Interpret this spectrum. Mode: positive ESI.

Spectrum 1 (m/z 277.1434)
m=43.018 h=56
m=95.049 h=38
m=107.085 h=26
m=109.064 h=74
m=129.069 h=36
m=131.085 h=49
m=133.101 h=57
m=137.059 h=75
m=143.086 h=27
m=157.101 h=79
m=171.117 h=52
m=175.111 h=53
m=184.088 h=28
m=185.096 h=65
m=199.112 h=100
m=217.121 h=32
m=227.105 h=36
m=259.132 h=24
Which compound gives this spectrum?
The ion is C16H21O4+. tR 177 s.
Fragment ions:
  43.018: C2H3O+
  95.049: C6H7O+
  107.085: C8H11+
  109.064: C7H9O+
  129.069: C10H9+
  131.085: C10H11+
  133.101: C10H13+
  137.059: C8H9O2+
  143.086: C11H11+
  157.101: C12H13+
  171.117: C13H15+
  175.111: C12H15O+
  184.088: C13H12O+•
  185.096: C13H13O+
  199.112: C14H15O+
  217.121: C14H17O2+
  227.105: C15H15O2+
  259.132: C16H19O3+

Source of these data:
Species: Thapsia garganica
Preparation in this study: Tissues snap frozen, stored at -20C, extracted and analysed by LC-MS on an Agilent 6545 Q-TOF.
Study: Thapsia Chemical Defense
Keywords: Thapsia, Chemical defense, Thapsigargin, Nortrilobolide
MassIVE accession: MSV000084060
